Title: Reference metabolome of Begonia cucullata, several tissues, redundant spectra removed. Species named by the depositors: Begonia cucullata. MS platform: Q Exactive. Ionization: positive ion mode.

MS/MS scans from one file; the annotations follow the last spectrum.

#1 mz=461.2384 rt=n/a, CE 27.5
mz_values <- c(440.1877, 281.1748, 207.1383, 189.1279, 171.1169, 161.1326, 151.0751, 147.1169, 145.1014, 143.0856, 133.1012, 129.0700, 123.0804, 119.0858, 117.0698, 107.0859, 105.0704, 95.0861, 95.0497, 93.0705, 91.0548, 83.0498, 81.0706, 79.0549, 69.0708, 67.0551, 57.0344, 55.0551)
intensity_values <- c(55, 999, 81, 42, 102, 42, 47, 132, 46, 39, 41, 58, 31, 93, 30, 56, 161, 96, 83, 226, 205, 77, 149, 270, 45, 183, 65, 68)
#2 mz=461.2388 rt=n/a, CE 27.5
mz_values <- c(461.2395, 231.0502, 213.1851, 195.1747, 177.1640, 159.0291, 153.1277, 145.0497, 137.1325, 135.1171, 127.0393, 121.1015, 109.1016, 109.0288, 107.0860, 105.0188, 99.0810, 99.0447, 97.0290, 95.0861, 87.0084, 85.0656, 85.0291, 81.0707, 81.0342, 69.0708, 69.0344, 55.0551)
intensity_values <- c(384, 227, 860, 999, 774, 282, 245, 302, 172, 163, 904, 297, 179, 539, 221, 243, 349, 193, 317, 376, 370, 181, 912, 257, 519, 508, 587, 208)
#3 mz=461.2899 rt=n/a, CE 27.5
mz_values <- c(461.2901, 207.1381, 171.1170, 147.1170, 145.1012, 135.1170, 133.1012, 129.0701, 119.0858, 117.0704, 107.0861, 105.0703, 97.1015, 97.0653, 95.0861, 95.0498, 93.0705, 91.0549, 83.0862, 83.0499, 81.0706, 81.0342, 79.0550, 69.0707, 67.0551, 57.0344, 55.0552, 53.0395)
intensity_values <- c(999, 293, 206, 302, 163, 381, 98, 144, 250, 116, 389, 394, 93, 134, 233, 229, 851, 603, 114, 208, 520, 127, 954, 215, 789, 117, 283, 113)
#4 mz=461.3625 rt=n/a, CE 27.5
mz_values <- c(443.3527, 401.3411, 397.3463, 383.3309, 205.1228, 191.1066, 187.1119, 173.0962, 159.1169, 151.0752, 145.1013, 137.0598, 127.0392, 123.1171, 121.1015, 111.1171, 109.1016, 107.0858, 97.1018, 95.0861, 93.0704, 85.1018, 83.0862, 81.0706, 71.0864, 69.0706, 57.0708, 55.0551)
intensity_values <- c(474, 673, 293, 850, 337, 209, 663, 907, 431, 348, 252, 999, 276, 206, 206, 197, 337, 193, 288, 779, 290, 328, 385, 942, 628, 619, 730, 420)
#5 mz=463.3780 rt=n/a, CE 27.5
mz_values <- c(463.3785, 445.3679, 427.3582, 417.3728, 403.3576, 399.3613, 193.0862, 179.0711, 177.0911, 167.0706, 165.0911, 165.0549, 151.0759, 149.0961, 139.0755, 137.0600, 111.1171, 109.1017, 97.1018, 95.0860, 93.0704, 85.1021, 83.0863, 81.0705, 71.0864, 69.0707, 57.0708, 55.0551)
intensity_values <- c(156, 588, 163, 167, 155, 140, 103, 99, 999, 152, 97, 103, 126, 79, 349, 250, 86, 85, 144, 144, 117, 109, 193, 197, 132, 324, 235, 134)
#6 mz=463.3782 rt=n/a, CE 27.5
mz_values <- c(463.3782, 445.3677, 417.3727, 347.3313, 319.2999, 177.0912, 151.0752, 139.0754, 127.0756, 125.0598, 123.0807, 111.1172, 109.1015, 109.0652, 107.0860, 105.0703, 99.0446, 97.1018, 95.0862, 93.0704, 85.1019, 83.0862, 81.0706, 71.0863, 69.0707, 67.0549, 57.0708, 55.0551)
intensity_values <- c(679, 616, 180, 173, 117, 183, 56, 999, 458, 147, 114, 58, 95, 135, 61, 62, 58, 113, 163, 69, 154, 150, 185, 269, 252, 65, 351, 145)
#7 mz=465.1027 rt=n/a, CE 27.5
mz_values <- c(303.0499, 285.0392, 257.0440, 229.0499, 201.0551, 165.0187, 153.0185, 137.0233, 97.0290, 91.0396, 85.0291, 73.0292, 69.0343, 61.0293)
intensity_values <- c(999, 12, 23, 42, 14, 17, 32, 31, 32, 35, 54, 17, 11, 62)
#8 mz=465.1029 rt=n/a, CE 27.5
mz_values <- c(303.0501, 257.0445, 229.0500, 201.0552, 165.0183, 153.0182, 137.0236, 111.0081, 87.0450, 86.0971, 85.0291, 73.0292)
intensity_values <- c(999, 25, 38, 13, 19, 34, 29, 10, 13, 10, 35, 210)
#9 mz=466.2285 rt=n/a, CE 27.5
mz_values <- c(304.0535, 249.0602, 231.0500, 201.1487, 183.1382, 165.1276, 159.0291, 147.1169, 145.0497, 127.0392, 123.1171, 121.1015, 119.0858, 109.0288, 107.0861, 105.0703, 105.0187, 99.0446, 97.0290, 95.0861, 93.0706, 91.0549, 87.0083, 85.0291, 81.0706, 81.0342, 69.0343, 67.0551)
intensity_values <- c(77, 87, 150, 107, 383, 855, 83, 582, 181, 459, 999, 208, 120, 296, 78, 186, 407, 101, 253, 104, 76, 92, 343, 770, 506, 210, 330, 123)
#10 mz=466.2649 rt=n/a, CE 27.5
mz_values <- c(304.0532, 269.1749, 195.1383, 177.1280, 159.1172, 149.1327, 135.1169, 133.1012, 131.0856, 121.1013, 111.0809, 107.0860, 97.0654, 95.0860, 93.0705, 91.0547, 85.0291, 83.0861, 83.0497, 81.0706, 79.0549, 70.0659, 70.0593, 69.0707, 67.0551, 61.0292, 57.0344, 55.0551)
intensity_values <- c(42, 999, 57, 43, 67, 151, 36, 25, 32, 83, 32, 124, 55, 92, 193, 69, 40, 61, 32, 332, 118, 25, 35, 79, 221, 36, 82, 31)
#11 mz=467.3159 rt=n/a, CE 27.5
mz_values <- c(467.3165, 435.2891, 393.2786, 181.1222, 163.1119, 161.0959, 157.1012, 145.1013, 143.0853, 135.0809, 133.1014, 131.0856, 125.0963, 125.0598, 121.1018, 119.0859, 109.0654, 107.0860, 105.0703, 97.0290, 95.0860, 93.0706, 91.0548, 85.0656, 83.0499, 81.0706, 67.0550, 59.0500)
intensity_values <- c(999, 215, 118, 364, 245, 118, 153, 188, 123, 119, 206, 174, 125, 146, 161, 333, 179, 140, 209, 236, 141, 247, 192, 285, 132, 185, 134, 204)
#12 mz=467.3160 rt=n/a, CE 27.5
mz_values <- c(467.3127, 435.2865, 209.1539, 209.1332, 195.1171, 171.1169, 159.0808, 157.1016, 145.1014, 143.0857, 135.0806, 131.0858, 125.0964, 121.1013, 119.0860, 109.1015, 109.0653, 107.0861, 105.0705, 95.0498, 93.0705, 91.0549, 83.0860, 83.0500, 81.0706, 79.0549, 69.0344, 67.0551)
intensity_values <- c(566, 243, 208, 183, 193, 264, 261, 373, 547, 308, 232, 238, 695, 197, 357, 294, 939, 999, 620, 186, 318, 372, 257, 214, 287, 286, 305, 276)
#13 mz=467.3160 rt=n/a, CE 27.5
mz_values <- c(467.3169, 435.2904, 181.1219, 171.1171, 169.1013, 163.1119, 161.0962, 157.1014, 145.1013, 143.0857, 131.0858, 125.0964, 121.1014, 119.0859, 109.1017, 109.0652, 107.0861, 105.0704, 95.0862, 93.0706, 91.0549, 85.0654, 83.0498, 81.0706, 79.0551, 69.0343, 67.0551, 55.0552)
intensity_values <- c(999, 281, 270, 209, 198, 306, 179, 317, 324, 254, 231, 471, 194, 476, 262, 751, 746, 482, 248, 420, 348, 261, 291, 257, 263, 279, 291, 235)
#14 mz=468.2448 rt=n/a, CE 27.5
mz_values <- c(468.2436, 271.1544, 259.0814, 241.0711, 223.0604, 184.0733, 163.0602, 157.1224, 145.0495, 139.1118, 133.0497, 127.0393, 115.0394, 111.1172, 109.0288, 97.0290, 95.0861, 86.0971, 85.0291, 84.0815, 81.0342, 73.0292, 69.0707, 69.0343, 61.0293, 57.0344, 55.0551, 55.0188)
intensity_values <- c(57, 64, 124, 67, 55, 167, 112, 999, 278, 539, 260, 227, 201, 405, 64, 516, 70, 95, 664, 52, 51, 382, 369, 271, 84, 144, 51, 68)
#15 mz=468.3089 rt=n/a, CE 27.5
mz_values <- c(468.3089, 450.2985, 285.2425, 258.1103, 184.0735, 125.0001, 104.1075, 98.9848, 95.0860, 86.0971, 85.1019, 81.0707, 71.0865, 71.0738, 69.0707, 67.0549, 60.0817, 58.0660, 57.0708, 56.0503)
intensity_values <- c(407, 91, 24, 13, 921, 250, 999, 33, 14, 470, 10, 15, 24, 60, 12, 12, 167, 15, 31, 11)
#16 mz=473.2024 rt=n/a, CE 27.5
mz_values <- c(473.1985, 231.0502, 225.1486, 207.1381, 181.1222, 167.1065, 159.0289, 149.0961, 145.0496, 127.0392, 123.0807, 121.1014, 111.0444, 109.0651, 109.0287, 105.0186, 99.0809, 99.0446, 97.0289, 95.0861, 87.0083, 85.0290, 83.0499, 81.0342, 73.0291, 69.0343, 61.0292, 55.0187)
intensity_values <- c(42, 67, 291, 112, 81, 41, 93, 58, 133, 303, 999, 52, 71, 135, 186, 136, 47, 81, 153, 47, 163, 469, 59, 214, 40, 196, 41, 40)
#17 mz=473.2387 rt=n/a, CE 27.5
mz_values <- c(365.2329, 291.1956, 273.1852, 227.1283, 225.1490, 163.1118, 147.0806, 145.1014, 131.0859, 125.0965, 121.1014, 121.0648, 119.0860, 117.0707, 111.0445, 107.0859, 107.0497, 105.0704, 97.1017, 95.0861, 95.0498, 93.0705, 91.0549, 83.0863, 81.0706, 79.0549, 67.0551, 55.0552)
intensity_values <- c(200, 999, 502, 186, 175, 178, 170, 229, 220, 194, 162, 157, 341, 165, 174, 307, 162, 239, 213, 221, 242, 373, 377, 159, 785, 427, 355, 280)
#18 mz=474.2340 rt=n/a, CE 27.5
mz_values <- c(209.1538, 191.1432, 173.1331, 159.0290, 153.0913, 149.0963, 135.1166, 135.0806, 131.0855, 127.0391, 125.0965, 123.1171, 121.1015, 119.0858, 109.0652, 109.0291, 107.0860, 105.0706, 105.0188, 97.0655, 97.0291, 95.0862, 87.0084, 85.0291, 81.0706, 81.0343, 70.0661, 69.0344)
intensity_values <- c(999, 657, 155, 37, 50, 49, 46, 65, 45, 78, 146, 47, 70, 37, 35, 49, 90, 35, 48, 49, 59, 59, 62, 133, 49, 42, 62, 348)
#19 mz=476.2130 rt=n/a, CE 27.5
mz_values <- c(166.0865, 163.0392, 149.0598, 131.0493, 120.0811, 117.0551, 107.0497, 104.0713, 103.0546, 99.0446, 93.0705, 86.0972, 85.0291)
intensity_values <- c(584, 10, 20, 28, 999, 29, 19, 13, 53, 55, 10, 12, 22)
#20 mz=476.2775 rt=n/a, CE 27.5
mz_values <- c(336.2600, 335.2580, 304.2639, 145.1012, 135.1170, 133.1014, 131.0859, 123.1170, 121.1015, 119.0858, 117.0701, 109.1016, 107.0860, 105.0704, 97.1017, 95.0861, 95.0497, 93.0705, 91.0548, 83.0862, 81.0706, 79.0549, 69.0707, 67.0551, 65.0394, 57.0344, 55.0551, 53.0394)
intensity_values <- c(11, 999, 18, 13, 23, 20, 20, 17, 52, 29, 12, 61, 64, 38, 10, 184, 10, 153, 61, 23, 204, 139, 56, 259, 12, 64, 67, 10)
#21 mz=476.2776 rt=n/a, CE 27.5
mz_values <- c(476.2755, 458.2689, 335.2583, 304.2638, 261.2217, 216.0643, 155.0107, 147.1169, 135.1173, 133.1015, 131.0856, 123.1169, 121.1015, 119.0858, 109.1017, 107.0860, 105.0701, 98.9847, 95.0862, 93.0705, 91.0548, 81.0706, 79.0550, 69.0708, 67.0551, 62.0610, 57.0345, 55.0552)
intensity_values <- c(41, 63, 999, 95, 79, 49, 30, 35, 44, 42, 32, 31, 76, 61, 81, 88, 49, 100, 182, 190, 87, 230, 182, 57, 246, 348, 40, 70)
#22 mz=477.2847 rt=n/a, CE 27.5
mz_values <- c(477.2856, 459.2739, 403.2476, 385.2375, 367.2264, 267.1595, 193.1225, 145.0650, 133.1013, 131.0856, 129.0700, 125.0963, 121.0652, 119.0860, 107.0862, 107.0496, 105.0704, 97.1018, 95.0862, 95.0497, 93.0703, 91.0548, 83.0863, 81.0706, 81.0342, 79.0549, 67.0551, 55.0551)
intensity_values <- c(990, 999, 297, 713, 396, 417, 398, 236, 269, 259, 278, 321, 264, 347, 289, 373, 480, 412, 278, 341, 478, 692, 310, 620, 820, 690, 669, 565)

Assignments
1 (461.2384): Fragment formulas: 281.1748 C16H25O4+, 105.0704 C8H9+, 93.0705 C7H9+, 91.0548 C7H7+, 79.0549 C6H7+, 67.0551 C5H7+. Ion C22H37O10+, likely [M+H]+ of C22H36O10; structure open. (p = 0.94)
2 (461.2388): Fragments: 195.1747 C13H23O+, 127.0393 C6H7O3+, 85.0291 C4H5O2+. Ion formula C22H37O10+; adduct and structure open. (p = 0.99)
3 (461.2899): Ion formula C27H41O6+; adduct and structure open.
4 (461.3625): Fragments: 173.0962 C12H13O+, 137.0598 C8H9O2+, 81.0706 C6H9+. Ion formula C29H49O4+; adduct and structure open. (p = 0.92)
5 (463.3780): Fragment formulas: 445.3679 C29H49O3+, 177.0911 C11H13O2+, 139.0755 C8H11O2+, 69.0707 C5H9+. Ion formula C29H51O4+; adduct and structure open. (p = 0.99)
6 (463.3782): Fragment formulas: 445.3677 C29H49O3+, 139.0754 C8H11O2+, 127.0756 C7H11O2+. Ion formula C29H51O4+; adduct and structure open. (p = 0.98)
7 (465.1027): Fragment formulas: 303.0499 C15H11O7+, 61.0293 C2H5O2+. Neutral formula C21H20O12 ([M+H]+); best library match Hyperoside, SMILES O=c1c(OC2OC(CO)C(O)C(O)C2O)c(-c2ccc(O)c(O)c2)oc2cc(O)cc(O)c12. Regioisomers cannot be ruled out by MS2. Belongs to Flavonoids.
8 (465.1029): Main product ions: 303.0501 C15H11O7+, 229.0500 C13H9O4+, 153.0182 C7H5O4+, 137.0236 C7H5O3+, 85.0291 C4H5O2+, 73.0292 C3H5O2+. Hyperoside, C21H20O12, [M+H]+, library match (level 2). SMILES c1cc(O)c(O)cc1-c1oc2cc(O)cc(O)c2c(=O)c1OC1OC(CO)C(O)C(O)C1O Ambiguous: Quercimeritrin (O=c1c(O)c(-c2ccc(O)c(O)c2)oc2cc(OC3OC(CO)C(O)C(O)C3O)cc(O)c12) fits too. Belongs to Phenylpropanoids and polyketides / Flavonoids.
9 (466.2285): Ion C20H36NO11+, likely [M+NH4]+ of C20H32O11; structure open.
10 (466.2649): Assigned ions: 269.1749 C15H25O4+, 81.0706 C6H9+, 67.0551 C5H7+. Ion C21H40NO10+, likely [M+NH4]+ of C21H36O10; structure open. (p = 0.98)
11 (467.3159): Ion formula C30H43O4+; adduct and structure open.
12 (467.3160): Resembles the [M+H]+ spectrum of Enoxolone (CC1(C(=O)O)CCC2(C)CCC3(C)C(=C2C1)CC(=O)C1C2(C)CCC(O)C(C)(C)C2CCC13C, m/z 471.3469); the precursor differs by -H4. That gives C30H42O4 ([M+H]+). The formula is firmer than the structure.
13 (467.3160): Peaks explained: 109.0652 C7H9O+, 107.0861 C8H11+, 105.0704 C8H9+. Ion formula C30H43O4+; adduct and structure open. (p = 0.96)
14 (468.2448): Ion formula C20H38NO11+; adduct and structure open.
15 (468.3089): Level 3: LPC 14:0 | C22H46NO7P | [M+H]+.
16 (473.2024): Fragments: 123.0807 C8H11O+, 85.0290 C4H5O2+. Ion formula C22H33O11+; adduct and structure open. (p = 0.99)
17 (473.2387): Ion formula probably C23H37O10+.
18 (474.2340): Ion C22H36NO10+, likely [M+NH4]+ of C22H32O10; structure open.
19 (476.2130): Assigned ions: 166.0865 C9H12NO2+, 103.0546 C8H7+, 99.0446 C5H7O2+. Precursor ion composition C21H34NO11+; no structure assigned.
20 (476.2775): lysophosphatidylethanolamine; LPE 18:3; C23H42NO7P; [M+H]+.
21 (476.2776): Level 3: LPE 18:3 | C23H42NO7P | [M+H]+.
22 (477.2847): Fragment formulas: 459.2739 C27H39O6+, 385.2375 C24H33O4+, 91.0548 C7H7+, 81.0342 C5H5O+. Ion formula C27H41O7+; adduct and structure open. (p = 0.95)
